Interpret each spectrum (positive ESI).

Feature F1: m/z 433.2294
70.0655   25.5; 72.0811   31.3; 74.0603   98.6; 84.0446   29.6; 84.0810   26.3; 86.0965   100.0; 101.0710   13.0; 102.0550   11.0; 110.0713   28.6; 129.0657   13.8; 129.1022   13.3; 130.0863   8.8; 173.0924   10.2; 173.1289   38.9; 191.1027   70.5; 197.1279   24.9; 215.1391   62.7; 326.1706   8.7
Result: Likely formula C18H32N4O8 ([M+H]+, ion C18H33N4O8+). Confidence 0.98. Eluted at 46 s.
Peaks:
326.1706: C15H24N3O5+
215.1391: C10H19N2O3+
197.1279: C10H17N2O2+
191.1027: C7H15N2O4+
173.1289: C8H17N2O2+
173.0924: C7H13N2O3+
130.0863: C6H12NO2+
129.1022: C6H13N2O+
129.0657: C5H9N2O2+
110.0713: C5H8N3+
102.0550: C4H8NO2+
101.0710: C4H9N2O+
86.0965: C5H12N+
84.0810: C5H10N+
84.0446: C4H6NO+
74.0603: C3H8NO+
72.0811: C4H10N+
70.0655: C4H8N+

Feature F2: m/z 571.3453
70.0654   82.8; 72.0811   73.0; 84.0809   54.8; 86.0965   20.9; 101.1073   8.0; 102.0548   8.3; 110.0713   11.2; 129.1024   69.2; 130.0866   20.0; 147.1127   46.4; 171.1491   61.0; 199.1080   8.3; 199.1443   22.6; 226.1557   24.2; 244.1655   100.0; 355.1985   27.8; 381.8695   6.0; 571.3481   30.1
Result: Likely formula C26H46N6O8 ([M+H]+, ion C26H47N6O8+). Confidence 0.98. Eluted at 25 s.
Ranked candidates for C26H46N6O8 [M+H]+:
CC(C)C(N)C(=O)NC(C(=O)NC(CCC(=O)O)C(=O)N1CCCC1C(=O)NC(CCCCN)C(=O)O)C(C)C (in silico): 0.20
something else: 0.80
Peaks:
571.3481: precursor
355.1985: C16H27N4O5+
244.1655: C11H22N3O3+
226.1557: C11H20N3O2+
199.1443: C10H19N2O2+
199.1080: C9H15N2O3+
171.1491: C9H19N2O+
147.1127: C6H15N2O2+
130.0866: C6H12NO2+
129.1024: C6H13N2O+
110.0713: C5H8N3+
102.0548: C4H8NO2+
101.1073: C5H13N2+
86.0965: C5H12N+
84.0809: C5H10N+
72.0811: C4H10N+
70.0654: C4H8N+

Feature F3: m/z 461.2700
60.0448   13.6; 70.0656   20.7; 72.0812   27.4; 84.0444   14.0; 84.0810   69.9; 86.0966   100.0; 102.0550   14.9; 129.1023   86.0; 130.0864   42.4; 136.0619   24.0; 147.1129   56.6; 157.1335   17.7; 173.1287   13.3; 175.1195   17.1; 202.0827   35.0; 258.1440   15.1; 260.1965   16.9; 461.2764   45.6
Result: Likely formula C19H36N6O7 ([M+H]+, ion C19H37N6O7+). Class: Polypeptides. Confidence 0.95. Eluted at 20 s.
Peaks:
461.2764: precursor
260.1965: C12H26N3O3+
258.1440: C9H18N6O3+•
202.0827: C7H12N3O4+
175.1195: C6H15N4O2+
173.1287: C8H17N2O2+
157.1335: C8H17N2O+
147.1129: C6H15N2O2+
136.0619: C5H6N5+
130.0864: C6H12NO2+
129.1023: C6H13N2O+
102.0550: C4H8NO2+
86.0966: C5H12N+
84.0810: C5H10N+
84.0444: C4H6NO+
72.0812: C4H10N+
70.0656: C4H8N+
60.0448: C2H6NO+

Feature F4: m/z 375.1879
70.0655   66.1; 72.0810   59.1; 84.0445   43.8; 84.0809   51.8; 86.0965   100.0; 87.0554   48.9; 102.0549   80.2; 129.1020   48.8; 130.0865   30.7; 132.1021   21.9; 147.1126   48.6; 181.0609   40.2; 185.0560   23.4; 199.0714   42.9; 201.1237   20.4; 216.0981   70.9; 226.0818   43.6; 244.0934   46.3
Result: Likely formula C15H26N4O7 ([M+H]+, ion C15H27N4O7+). Confidence 0.96. Eluted at 53 s.
Ranked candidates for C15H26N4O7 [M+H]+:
Asn-Glu-Ile, CCC(C)C(NC(=O)C(CCC(=O)O)NC(=O)C(N)CC(N)=O)C(=O)O: 0.09
Asn-Glu-Leu, CC(C)CC(NC(=O)C(CCC(=O)O)NC(=O)C(N)CC(N)=O)C(=O)O: 0.06
something else: 0.85
Peaks:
244.0934: C9H14N3O5+
226.0818: C9H12N3O4+
216.0981: C8H14N3O4+
201.1237: C9H17N2O3+
199.0714: C8H11N2O4+
185.0560: C7H9N2O4+
181.0609: C8H9N2O3+
147.1126: C6H15N2O2+
132.1021: C6H14NO2+
130.0865: C6H12NO2+
129.1020: C6H13N2O+
102.0549: C4H8NO2+
87.0554: C3H7N2O+
86.0965: C5H12N+
84.0809: C5H10N+
84.0445: C4H6NO+
72.0810: C4H10N+
70.0655: C4H8N+

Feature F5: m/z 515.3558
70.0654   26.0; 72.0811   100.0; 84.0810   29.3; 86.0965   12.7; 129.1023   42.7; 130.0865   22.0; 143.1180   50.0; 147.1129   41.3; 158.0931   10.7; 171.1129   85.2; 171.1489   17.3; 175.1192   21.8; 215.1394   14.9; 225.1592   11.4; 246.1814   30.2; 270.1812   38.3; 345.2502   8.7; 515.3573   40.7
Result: Likely formula C24H46N6O6 ([M+H]+, ion C24H47N6O6+). Class: Polypeptides. Confidence 0.98. Eluted at 31 s.
Ranked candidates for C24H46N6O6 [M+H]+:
CC(N)C(=O)NC(C(=O)NC(C(=O)NC(C(=O)NC(CCCCN)C(=O)O)C(C)C)C(C)C)C(C)C (in silico): 0.18
something else: 0.82
Peaks:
515.3573: precursor
345.2502: C16H33N4O4+
270.1812: C13H24N3O3+
246.1814: C11H24N3O3+
225.1592: C12H21N2O2+
215.1394: C10H19N2O3+
175.1192: C6H15N4O2+
171.1489: C9H19N2O+
171.1129: C8H15N2O2+
158.0931: C6H12N3O2+
147.1129: C6H15N2O2+
143.1180: C7H15N2O+
130.0865: C6H12NO2+
129.1023: C6H13N2O+
86.0965: C5H12N+
84.0810: C5H10N+
72.0811: C4H10N+
70.0654: C4H8N+

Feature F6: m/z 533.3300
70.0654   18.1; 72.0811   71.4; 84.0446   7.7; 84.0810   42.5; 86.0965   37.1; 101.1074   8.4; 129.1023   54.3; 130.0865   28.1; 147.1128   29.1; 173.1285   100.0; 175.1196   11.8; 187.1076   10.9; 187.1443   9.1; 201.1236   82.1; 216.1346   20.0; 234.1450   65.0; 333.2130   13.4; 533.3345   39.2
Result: Likely formula C23H44N6O8 ([M+H]+, ion C23H45N6O8+). Confidence 0.99. Eluted at 30 s.
Peaks:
533.3345: precursor
333.2130: C14H29N4O5+
234.1450: C9H20N3O4+
216.1346: C9H18N3O3+
201.1236: C9H17N2O3+
187.1443: C9H19N2O2+
187.1076: C8H15N2O3+
175.1196: C6H15N4O2+
173.1285: C8H17N2O2+
147.1128: C6H15N2O2+
130.0865: C6H12NO2+
129.1023: C6H13N2O+
101.1074: C5H13N2+
86.0965: C5H12N+
84.0810: C5H10N+
84.0446: C4H6NO+
72.0811: C4H10N+
70.0654: C4H8N+

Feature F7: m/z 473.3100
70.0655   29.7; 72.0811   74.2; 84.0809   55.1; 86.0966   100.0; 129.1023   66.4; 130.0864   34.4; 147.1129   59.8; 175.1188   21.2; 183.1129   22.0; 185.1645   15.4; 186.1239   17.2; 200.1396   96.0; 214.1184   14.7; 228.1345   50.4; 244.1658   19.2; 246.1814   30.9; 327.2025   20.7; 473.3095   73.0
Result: Likely formula C21H40N6O6 ([M+H]+, ion C21H41N6O6+). Confidence 0.97. Eluted at 27 s.
Ranked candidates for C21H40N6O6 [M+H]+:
CC(C)CC(NC(=O)C(N)CC(N)=O)C(=O)NC(C(=O)NC(CCCCN)C(=O)O)C(C)C (in silico): 0.17
CCC(C)C(NC(=O)C(N)CC(N)=O)C(=O)NC(C(=O)NC(CCCCN)C(=O)O)C(C)C (in silico): 0.05
something else: 0.78
Peaks:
473.3095: precursor
327.2025: C15H27N4O4+
246.1814: C11H24N3O3+
244.1658: C11H22N3O3+
228.1345: C10H18N3O3+
214.1184: C9H16N3O3+
200.1396: C9H18N3O2+
186.1239: C8H16N3O2+
185.1645: C10H21N2O+
183.1129: C9H15N2O2+
175.1188: C6H15N4O2+
147.1129: C6H15N2O2+
130.0864: C6H12NO2+
129.1023: C6H13N2O+
86.0966: C5H12N+
84.0809: C5H10N+
72.0811: C4H10N+
70.0655: C4H8N+

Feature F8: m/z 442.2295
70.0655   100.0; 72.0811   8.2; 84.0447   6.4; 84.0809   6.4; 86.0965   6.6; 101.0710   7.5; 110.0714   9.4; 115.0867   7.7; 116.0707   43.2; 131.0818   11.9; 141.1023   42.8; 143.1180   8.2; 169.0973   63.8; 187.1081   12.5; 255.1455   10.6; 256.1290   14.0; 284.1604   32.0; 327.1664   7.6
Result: Likely formula C19H31N5O7 ([M+H]+, ion C19H32N5O7+). Confidence 0.97. Eluted at 31 s.
Ranked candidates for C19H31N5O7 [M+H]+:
CC(NC(=O)C1CCCN1C(=O)C(C)NC(=O)C(N)CO)C(=O)N1CCCC1C(=O)O (in silico): 0.18
something else: 0.82
Peaks:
327.1664: C14H23N4O5+
284.1604: C13H22N3O4+
256.1290: C11H18N3O4+
255.1455: C11H19N4O3+
187.1081: C8H15N2O3+
169.0973: C8H13N2O2+
143.1180: C7H15N2O+
141.1023: C7H13N2O+
131.0818: C5H11N2O2+
116.0707: C5H10NO2+
115.0867: C5H11N2O+
110.0714: C5H8N3+
101.0710: C4H9N2O+
86.0965: C5H12N+
84.0809: C5H10N+
84.0447: C4H6NO+
72.0811: C4H10N+
70.0655: C4H8N+

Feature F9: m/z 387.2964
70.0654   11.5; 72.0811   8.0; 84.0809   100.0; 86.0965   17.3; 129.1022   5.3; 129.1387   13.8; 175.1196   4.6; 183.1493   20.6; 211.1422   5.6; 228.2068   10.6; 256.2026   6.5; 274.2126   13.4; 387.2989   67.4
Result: Likely formula C19H38N4O4 ([M+H]+, ion C19H39N4O4+). Class: Carboxylic acids and derivatives. Confidence 0.97. Eluted at 42 s.
Peaks:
387.2989: precursor
274.2126: C13H28N3O3+
256.2026: C13H26N3O2+
228.2068: C12H26N3O+
183.1493: C10H19N2O+
175.1196: C6H15N4O2+
129.1387: C7H17N2+
129.1022: C6H13N2O+
86.0965: C5H12N+
84.0809: C5H10N+
72.0811: C4H10N+
70.0654: C4H8N+

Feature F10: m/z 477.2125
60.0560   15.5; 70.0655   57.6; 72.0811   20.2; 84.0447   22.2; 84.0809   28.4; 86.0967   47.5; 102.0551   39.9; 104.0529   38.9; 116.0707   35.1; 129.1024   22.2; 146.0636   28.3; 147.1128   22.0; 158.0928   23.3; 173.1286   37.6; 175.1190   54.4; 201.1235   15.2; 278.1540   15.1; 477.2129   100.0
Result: Likely formula C18H32N6O7S ([M+H]+, ion C18H33N6O7S+). Confidence 0.95. Eluted at 35 s.
Ranked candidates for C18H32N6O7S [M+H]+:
CSCCC(NC(C)=O)C(=O)NC(CCC(=O)O)C(=O)NC(CCCNC(=N)N)C(=O)O (in silico): 0.19
something else: 0.81
Peaks:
477.2129: precursor
278.1540: C11H24N3O3S+
201.1235: C9H17N2O3+
175.1190: C6H15N4O2+
173.1286: C8H17N2O2+
158.0928: C6H12N3O2+
147.1128: C6H15N2O2+
146.0636: C6H12NOS+
129.1024: C6H13N2O+
116.0707: C5H10NO2+
104.0529: C4H10NS+
102.0551: C4H8NO2+
86.0967: C5H12N+
84.0809: C5H10N+
84.0447: C4H6NO+
72.0811: C4H10N+
70.0655: C4H8N+

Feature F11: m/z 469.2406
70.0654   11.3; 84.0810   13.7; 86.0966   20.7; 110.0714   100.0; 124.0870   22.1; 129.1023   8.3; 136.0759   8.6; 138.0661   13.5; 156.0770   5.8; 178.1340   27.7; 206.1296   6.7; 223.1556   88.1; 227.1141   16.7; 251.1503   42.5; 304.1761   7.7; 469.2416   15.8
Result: Likely formula C20H32N6O7 ([M+H]+, ion C20H33N6O7+). Confidence 0.99. Eluted at 21 s.
Ranked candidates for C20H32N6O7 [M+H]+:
CC(C)CC(N)C(=O)NC(Cc1cnc[nH]1)C(=O)NC(C)C(=O)NC(CCC(=O)O)C(=O)O (in silico): 0.08
CCC(C)C(N)C(=O)NC(Cc1cnc[nH]1)C(=O)NC(C)C(=O)NC(CCC(=O)O)C(=O)O (in silico): 0.04
CCC(C)C(NC(=O)C(N)Cc1cnc[nH]1)C(=O)NC(C)C(=O)NC(CCC(=O)O)C(=O)O (in silico): 0.03
something else: 0.85
Peaks:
469.2416: precursor
251.1503: C12H19N4O2+
227.1141: C9H15N4O3+
223.1556: C11H19N4O+
206.1296: C11H16N3O+
178.1340: C10H16N3+
156.0770: C6H10N3O2+
138.0661: C6H8N3O+
136.0759: C8H10NO+
129.1023: C6H13N2O+
124.0870: C6H10N3+
110.0714: C5H8N3+
86.0966: C5H12N+
84.0810: C5H10N+
70.0654: C4H8N+

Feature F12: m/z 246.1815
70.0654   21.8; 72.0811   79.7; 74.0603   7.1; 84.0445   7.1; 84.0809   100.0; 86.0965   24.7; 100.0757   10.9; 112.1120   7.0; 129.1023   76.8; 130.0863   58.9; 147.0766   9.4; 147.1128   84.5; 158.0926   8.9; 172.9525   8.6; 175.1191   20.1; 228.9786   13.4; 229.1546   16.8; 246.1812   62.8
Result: Likely formula C11H23N3O3 ([M+H]+, ion C11H24N3O3+). Confidence 0.94. Eluted at 15 s.
Ranked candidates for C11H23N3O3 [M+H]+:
Valyllysine, CC(C)C(N)C(=O)NC(CCCCN)C(=O)O: 0.39
Lysylvaline, CC(C)C(NC(=O)C(N)CCCCN)C(=O)O: 0.05
something else: 0.56
Peaks:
246.1812: precursor
229.1546: C11H21N2O3+ (NH3 lost)
158.0926: C6H12N3O2+ (C5H12O lost)
147.1128: C6H15N2O2+ (C5H9NO lost)
147.0766: C5H11N2O3+ (C6H13N lost)
130.0863: C6H12NO2+
129.1023: C6H13N2O+
112.1120: C7H14N+
100.0757: C5H10NO+
86.0965: C5H12N+
84.0809: C5H10N+
84.0445: C4H6NO+
74.0603: C3H8NO+
72.0811: C4H10N+
70.0654: C4H8N+

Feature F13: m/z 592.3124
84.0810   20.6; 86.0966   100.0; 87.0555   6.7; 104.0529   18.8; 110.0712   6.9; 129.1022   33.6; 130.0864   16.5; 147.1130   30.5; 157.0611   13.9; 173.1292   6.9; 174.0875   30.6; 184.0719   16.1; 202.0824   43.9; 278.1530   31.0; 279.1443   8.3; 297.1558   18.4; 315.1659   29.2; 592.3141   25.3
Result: Likely formula C24H45N7O8S ([M+H]+, ion C24H46N7O8S+). Class: Polypeptides. Confidence 0.99. Eluted at 33 s.
Ranked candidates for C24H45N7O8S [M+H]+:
CCC(C)C(NC(=O)C(CO)NC(=O)C(N)CC(N)=O)C(=O)NC(CCSC)C(=O)NC(CCCCN)C(=O)O: 0.44
something else: 0.56
Peaks:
592.3141: precursor
315.1659: C13H23N4O5+
297.1558: C13H21N4O4+
279.1443: C12H23O7+
278.1530: C11H24N3O3S+
202.0824: C7H12N3O4+
184.0719: C7H10N3O3+
174.0875: C6H12N3O3+
173.1292: C8H17N2O2+
157.0611: C6H9N2O3+
147.1130: C6H15N2O2+
130.0864: C6H12NO2+
129.1022: C6H13N2O+
110.0712: C5H8N3+
104.0529: C4H10NS+
87.0555: C3H7N2O+
86.0966: C5H12N+
84.0810: C5H10N+

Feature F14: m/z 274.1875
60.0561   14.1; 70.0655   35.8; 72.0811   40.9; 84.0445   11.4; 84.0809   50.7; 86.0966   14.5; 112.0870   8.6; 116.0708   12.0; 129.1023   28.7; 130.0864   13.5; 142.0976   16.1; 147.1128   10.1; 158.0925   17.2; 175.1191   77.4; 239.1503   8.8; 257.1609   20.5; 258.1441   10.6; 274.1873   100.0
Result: Likely formula C11H23N5O3 ([M+H]+, ion C11H24N5O3+). Confidence 0.95. Eluted at 16 s.
Ranked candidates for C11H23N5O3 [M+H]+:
Arg-Val, CC(C)C(NC(=O)C(N)CCCNC(=N)N)C(=O)O: 0.06
Valylarginine, CC(C)C(N)C(=O)NC(CCCNC(=N)N)C(=O)O: 0.04
something else: 0.90
Peaks:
274.1873: precursor
257.1609: C11H21N4O3+ (NH3 lost)
239.1503: C11H19N4O2+ (H2O + NH3 lost)
175.1191: C6H15N4O2+ (C5H9NO lost)
158.0925: C6H12N3O2+
147.1128: C6H15N2O2+
142.0976: C6H12N3O+
130.0864: C6H12NO2+
129.1023: C6H13N2O+
116.0708: C5H10NO2+
112.0870: C5H10N3+
86.0966: C5H12N+
84.0809: C5H10N+
84.0445: C4H6NO+
72.0811: C4H10N+
70.0655: C4H8N+

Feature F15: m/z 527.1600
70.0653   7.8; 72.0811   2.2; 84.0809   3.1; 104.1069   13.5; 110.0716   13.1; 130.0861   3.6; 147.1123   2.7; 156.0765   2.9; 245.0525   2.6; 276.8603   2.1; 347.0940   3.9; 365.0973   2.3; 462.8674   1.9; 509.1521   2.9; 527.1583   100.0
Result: The ion is best explained as C20H22F3N8O6+. Eluted at 17 s.
Peaks:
527.1583: precursor
509.1521: C20H20F3N8O5+ (H2O lost)
156.0765: C6H10N3O2+
147.1123: C6H15N2O2+
130.0861: C6H12NO2+
104.1069: C5H14NO+
84.0809: C5H10N+
72.0811: C4H10N+
70.0653: C4H8N+

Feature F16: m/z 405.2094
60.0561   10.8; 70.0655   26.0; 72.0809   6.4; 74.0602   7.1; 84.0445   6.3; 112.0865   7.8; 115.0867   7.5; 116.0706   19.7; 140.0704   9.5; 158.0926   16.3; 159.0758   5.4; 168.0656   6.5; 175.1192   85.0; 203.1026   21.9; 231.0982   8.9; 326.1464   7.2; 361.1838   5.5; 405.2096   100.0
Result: Likely formula C15H28N6O7 ([M+H]+, ion C15H29N6O7+). Confidence 0.91. Eluted at 49 s.
Ranked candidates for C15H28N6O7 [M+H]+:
Thr-Glu-Arg, CC(O)C(N)C(=O)NC(CCC(=O)O)C(=O)NC(CCCN=C(N)N)C(=O)O: 0.50
something else: 0.50
Peaks:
405.2096: precursor
361.1838: C13H25N6O6+ (C2H4O lost)
326.1464: C13H20N5O5+ (C2H9NO2 lost)
231.0982: C9H15N2O5+
203.1026: C8H15N2O4+
175.1192: C6H15N4O2+
168.0656: C8H10NO3+
159.0758: C6H11N2O3+
158.0926: C6H12N3O2+
140.0704: C7H10NO2+
116.0706: C5H10NO2+
115.0867: C5H11N2O+
112.0865: C5H10N3+
84.0445: C4H6NO+
74.0602: C3H8NO+
72.0809: C4H10N+
70.0655: C4H8N+

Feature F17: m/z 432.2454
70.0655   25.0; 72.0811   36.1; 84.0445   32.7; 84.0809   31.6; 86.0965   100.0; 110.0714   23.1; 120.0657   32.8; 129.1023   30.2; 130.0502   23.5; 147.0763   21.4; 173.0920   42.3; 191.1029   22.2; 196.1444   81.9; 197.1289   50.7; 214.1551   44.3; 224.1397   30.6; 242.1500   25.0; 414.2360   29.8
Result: Likely formula C18H33N5O7 ([M+H]+, ion C18H34N5O7+). Confidence 0.99. Eluted at 32 s.
Ranked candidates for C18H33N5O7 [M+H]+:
CC(C)CC(NC(=O)C(N)CCC(N)=O)C(=O)NC(C)C(=O)NC(C(=O)O)C(C)O (in silico): 0.13
CCC(C)C(NC(=O)C(N)CCC(N)=O)C(=O)NC(C)C(=O)NC(C(=O)O)C(C)O (in silico): 0.04
something else: 0.83
Peaks:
414.2360: C18H32N5O6+ (H2O lost)
242.1500: C11H20N3O3+
224.1397: C11H18N3O2+
214.1551: C10H20N3O2+
197.1289: C10H17N2O2+
196.1444: C10H18N3O+
191.1029: C7H15N2O4+
173.0920: C7H13N2O3+
147.0763: C5H11N2O3+
130.0502: C5H8NO3+
129.1023: C6H13N2O+
120.0657: C4H10NO3+
110.0714: C5H8N3+
86.0965: C5H12N+
84.0809: C5H10N+
84.0445: C4H6NO+
72.0811: C4H10N+
70.0655: C4H8N+

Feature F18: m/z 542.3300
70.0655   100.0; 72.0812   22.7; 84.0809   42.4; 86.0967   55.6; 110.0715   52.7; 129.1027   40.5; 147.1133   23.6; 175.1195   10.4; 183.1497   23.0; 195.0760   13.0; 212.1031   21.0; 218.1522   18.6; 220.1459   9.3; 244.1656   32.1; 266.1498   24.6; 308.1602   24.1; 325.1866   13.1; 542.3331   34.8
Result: Likely formula C24H43N7O7 ([M+H]+, ion C24H44N7O7+). Class: Polypeptides. Confidence 0.96. Eluted at 30 s.
Ranked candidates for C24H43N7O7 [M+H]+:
CC(C)CC(NC(=O)C1CCCN1C(=O)C(N)CC(N)=O)C(=O)NC(C)C(=O)NC(CCCCN)C(=O)O (in silico): 0.15
something else: 0.85
Peaks:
542.3331: precursor
325.1866: C15H25N4O4+
308.1602: C15H22N3O4+
266.1498: C13H20N3O3+
244.1656: C11H22N3O3+
212.1031: C9H14N3O3+
195.0760: C9H11N2O3+
183.1497: C10H19N2O+
175.1195: C6H15N4O2+
147.1133: C6H15N2O2+
129.1027: C6H13N2O+
110.0715: C5H8N3+
86.0967: C5H12N+
84.0809: C5H10N+
72.0812: C4H10N+
70.0655: C4H8N+

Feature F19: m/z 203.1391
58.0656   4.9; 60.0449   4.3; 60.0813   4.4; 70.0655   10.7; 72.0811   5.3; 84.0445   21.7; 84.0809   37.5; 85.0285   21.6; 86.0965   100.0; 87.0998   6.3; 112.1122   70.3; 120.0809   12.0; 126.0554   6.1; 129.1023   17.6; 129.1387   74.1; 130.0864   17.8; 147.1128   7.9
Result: Composition C9H19N2O3+; not identified further. Class: Carboxylic acids and derivatives. Confidence 1.00. Eluted at 26 s.
Peaks:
147.1128: C6H15N2O2+ (C3H4O lost)
130.0864: C6H12NO2+ (C3H7NO lost)
129.1387: C7H17N2+ (C2H2O3 lost)
129.1023: C6H13N2O+ (C3H6O2 lost)
126.0554: C6H8NO2+ (C3H11NO lost)
120.0809: C8H10N+ (CH9NO3 lost)
112.1122: C7H14N+ (C2H5NO3 lost)
86.0965: C5H12N+
85.0285: C4H5O2+
84.0809: C5H10N+
84.0445: C4H6NO+
72.0811: C4H10N+
70.0655: C4H8N+
60.0813: C3H10N+
60.0449: C2H6NO+
58.0656: C3H8N+

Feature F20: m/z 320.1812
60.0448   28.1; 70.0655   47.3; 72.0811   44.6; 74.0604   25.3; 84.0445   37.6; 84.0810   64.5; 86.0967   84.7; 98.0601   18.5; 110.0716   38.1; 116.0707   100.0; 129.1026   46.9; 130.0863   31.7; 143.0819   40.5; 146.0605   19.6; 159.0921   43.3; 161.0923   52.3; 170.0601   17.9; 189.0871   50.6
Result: Likely formula C13H25N3O6 ([M+H]+, ion C13H26N3O6+). Confidence 0.98. Eluted at 39 s.
Ranked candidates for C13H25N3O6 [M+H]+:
Ser-Thr-Ile, CCC(C)C(NC(=O)C(NC(=O)C(N)CO)C(C)O)C(=O)O: 0.07
Ser-Thr-Leu, CC(C)CC(NC(=O)C(NC(=O)C(N)CO)C(C)O)C(=O)O: 0.05
something else: 0.88
Peaks:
189.0871: C7H13N2O4+
170.0601: C11H8NO+
161.0923: C6H13N2O3+
159.0921: C10H11N2+
146.0605: C9H8NO+
143.0819: C6H11N2O2+
130.0863: C6H12NO2+
129.1026: C6H13N2O+
116.0707: C5H10NO2+
110.0716: C5H8N3+
98.0601: C5H8NO+
86.0967: C5H12N+
84.0810: C5H10N+
84.0445: C4H6NO+
74.0604: C3H8NO+
72.0811: C4H10N+
70.0655: C4H8N+
60.0448: C2H6NO+

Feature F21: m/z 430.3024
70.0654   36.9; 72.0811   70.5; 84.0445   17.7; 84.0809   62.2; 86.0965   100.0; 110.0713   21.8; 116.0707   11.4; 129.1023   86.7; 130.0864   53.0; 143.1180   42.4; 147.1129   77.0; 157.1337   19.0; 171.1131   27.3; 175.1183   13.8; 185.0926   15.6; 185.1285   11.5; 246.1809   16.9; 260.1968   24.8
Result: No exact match. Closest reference: leucylvalyllysine, CC(C)CC(N)C(=O)NC(C(=O)NC(CCCCN)C(=O)O)C(C)C ([M+H]+ 359.2653), shifted by +71.0371 (+C3H5NO). So [M+H]+ of C20H39N5O5. The scaffold is a hypothesis. Eluted at 28 s.
Peaks:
260.1968: C12H26N3O3+
246.1809: C11H24N3O3+
185.0926: C8H13N2O3+
157.1337: C8H17N2O+
147.1129: C6H15N2O2+
143.1180: C7H15N2O+
130.0864: C6H12NO2+
129.1023: C6H13N2O+
116.0707: C5H10NO2+
110.0713: C5H8N3+
86.0965: C5H12N+
84.0809: C5H10N+
84.0445: C4H6NO+
72.0811: C4H10N+
70.0654: C4H8N+

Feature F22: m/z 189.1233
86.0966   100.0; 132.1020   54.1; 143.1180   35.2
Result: Likely formula C8H16N2O3 ([M+H]+, ion C8H17N2O3+). Confidence 0.98. Eluted at 34 s.
Ranked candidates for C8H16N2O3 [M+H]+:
Gly-Ile, CCC(C)C(NC(=O)CN)C(=O)O: 0.16
Gly-Leu, CC(C)CC(NC(=O)CN)C(=O)O: 0.12
something else: 0.72
Peaks:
143.1180: C7H15N2O+ (CH2O2 lost)
132.1020: C6H14NO2+ (C2H3NO lost)
86.0966: C5H12N+

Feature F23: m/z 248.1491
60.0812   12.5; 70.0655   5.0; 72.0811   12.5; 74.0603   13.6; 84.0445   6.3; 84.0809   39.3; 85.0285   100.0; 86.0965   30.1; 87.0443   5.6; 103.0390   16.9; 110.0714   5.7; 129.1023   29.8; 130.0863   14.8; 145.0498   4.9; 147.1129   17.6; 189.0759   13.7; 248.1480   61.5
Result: [M+H]+ of CAR 4:0;O, C11H21NO5 (rule-based lipid annotation). Eluted at 19 s.
Peaks:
248.1480: precursor
189.0759: C8H13O5+ (C3H9N lost)
145.0498: C6H9O4+
130.0863: C6H12NO2+
103.0390: C4H7O3+
87.0443: C4H7O2+
86.0965: C5H12N+
85.0285: C4H5O2+
84.0809: C5H10N+
84.0445: C4H6NO+
74.0603: C3H8NO+
72.0811: C4H10N+
70.0655: C4H8N+
60.0812: C3H10N+

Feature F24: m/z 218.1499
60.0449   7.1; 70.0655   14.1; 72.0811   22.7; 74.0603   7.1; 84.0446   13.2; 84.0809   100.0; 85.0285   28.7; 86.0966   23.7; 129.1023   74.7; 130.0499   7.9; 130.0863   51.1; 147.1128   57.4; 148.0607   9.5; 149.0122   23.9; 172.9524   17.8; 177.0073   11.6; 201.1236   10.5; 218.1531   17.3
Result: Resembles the [M+H]+ spectrum of Lysyl-Isoleucine (CCC(C)C(NC(=O)C(N)CCCCN)C(=O)O, m/z 260.1969); the precursor differs by -C3H6. So [M+H]+ of C9H19N3O3. The scaffold is a hypothesis. Eluted at 18 s.
Peaks:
201.1236: C9H17N2O3+ (NH3 lost)
147.1128: C6H15N2O2+ (C3H5NO lost)
130.0863: C6H12NO2+ (C3H8N2O lost)
130.0499: C5H8NO3+ (C4H12N2 lost)
129.1023: C6H13N2O+ (C3H7NO2 lost)
86.0966: C5H12N+
85.0285: C4H5O2+
84.0809: C5H10N+
84.0446: C4H6NO+
74.0603: C3H8NO+
72.0811: C4H10N+
70.0655: C4H8N+

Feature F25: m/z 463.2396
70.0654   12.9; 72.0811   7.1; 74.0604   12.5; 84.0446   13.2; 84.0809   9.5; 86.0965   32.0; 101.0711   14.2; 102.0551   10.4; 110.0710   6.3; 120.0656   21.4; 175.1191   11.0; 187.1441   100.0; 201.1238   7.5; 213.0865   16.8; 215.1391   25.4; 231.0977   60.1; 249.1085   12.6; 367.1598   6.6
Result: Likely formula C19H34N4O9 ([M+H]+, ion C19H35N4O9+). Confidence 0.99. Eluted at 36 s.
Ranked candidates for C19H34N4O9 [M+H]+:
CC(C)CC(NC(=O)C(N)C(C)O)C(=O)NC(CCC(=O)O)C(=O)NC(C(=O)O)C(C)O (in silico): 0.08
CCC(C)C(NC(=O)C(N)C(C)O)C(=O)NC(CCC(=O)O)C(=O)NC(C(=O)O)C(C)O (in silico): 0.06
something else: 0.86
Peaks:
249.1085: C9H17N2O6+
231.0977: C9H15N2O5+
215.1391: C10H19N2O3+
213.0865: C9H13N2O4+
201.1238: C9H17N2O3+
187.1441: C9H19N2O2+
175.1191: C6H15N4O2+
120.0656: C4H10NO3+
110.0710: C5H8N3+
102.0551: C4H8NO2+
101.0711: C4H9N2O+
86.0965: C5H12N+
84.0809: C5H10N+
84.0446: C4H6NO+
74.0604: C3H8NO+
72.0811: C4H10N+
70.0654: C4H8N+

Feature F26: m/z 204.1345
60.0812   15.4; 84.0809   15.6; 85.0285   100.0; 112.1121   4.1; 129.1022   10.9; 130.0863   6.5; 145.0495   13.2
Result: Best ion formula, uncertain: C8H18N3O3+. Confidence 0.58. Eluted at 14 s.
Peaks:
130.0863: C6H12NO2+ (C2H6N2O lost)
129.1022: C6H13N2O+ (C2H5NO2 lost)
112.1121: C7H14N+ (CH4N2O3 lost)
85.0285: C4H5O2+
84.0809: C5H10N+
60.0812: C3H10N+

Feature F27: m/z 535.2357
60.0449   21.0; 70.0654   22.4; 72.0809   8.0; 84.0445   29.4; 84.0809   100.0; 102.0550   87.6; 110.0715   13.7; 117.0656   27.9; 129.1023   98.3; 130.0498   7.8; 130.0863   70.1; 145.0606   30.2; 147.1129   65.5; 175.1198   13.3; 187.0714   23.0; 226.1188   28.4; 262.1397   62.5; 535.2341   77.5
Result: Likely formula C20H34N6O11 ([M+H]+, ion C20H35N6O11+). Confidence 0.99. Eluted at 24 s.
Ranked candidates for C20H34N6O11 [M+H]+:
NCCCCC(NC(=O)C(CC(=O)O)NC(=O)C(CCC(=O)O)NC(=O)CNC(=O)C(N)CO)C(=O)O (in silico): 0.16
something else: 0.84
Peaks:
535.2341: precursor
262.1397: C10H20N3O5+
226.1188: C10H16N3O3+
187.0714: C7H11N2O4+
175.1198: C6H15N4O2+
147.1129: C6H15N2O2+
145.0606: C5H9N2O3+
130.0863: C6H12NO2+
130.0498: C5H8NO3+
129.1023: C6H13N2O+
117.0656: C4H9N2O2+
110.0715: C5H8N3+
102.0550: C4H8NO2+
84.0809: C5H10N+
84.0445: C4H6NO+
72.0809: C4H10N+
70.0654: C4H8N+
60.0449: C2H6NO+

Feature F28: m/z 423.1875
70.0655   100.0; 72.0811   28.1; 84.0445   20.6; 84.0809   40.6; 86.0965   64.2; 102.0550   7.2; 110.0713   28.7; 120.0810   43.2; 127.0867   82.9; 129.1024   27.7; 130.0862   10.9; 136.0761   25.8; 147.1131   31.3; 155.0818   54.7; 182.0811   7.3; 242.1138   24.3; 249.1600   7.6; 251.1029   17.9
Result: Likely formula C19H26N4O7 ([M+H]+, ion C19H27N4O7+). Class: Polypeptides. Confidence 0.98. Eluted at 39 s.
Ranked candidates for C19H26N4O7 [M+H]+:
NCC(=O)N1CCCC1C(=O)NC(CO)C(=O)NC(Cc1ccc(O)cc1)C(=O)O (in silico): 0.13
NCC(=O)N1CCCC1C(=O)NC(Cc1ccc(O)cc1)C(=O)NC(CO)C(=O)O (in silico): 0.03
O=C(CNC(=O)C1CCCN1)NC(CO)C(=O)NC(Cc1ccc(O)cc1)C(=O)O (in silico): 0.03
something else: 0.81
Peaks:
251.1029: C12H15N2O4+
249.1600: C14H21N2O2+
242.1138: C10H16N3O4+
182.0811: C9H12NO3+
155.0818: C7H11N2O2+
147.1131: C6H15N2O2+
136.0761: C8H10NO+
130.0862: C6H12NO2+
129.1024: C6H13N2O+
127.0867: C6H11N2O+
120.0810: C8H10N+
110.0713: C5H8N3+
102.0550: C4H8NO2+
86.0965: C5H12N+
84.0809: C5H10N+
84.0445: C4H6NO+
72.0811: C4H10N+
70.0655: C4H8N+

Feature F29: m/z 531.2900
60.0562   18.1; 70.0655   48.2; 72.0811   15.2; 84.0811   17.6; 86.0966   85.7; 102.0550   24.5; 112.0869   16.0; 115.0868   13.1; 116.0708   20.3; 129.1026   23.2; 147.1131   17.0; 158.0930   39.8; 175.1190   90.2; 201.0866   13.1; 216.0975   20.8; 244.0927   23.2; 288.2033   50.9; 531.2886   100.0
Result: Likely formula C21H38N8O8 ([M+H]+, ion C21H39N8O8+). Confidence 0.98. Eluted at 21 s.
Ranked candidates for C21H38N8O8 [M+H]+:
CC(C)CC(NC(=O)C(CCC(=O)O)NC(=O)C(N)CC(N)=O)C(=O)NC(CCCNC(=N)N)C(=O)O (in silico): 0.15
CCC(C)C(NC(=O)C(CCC(=O)O)NC(=O)C(N)CC(N)=O)C(=O)NC(CCCNC(=N)N)C(=O)O (in silico): 0.05
something else: 0.80
Peaks:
531.2886: precursor
288.2033: C12H26N5O3+
244.0927: C9H14N3O5+
216.0975: C8H14N3O4+
201.0866: C8H13N2O4+
175.1190: C6H15N4O2+
158.0930: C6H12N3O2+
147.1131: C6H15N2O2+
129.1026: C6H13N2O+
116.0708: C5H10NO2+
115.0868: C5H11N2O+
112.0869: C5H10N3+
102.0550: C4H8NO2+
86.0966: C5H12N+
84.0811: C5H10N+
72.0811: C4H10N+
70.0655: C4H8N+

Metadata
Source: Mus musculus
Mass spectrometer: Q Exactive
Study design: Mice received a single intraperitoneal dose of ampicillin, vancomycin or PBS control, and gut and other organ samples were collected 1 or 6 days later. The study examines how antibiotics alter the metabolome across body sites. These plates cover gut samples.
Extract: methanol-water (1:1)
Method: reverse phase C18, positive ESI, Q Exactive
Material: colon
Data set: ABX 3D Mouse Plates 1-16
Repository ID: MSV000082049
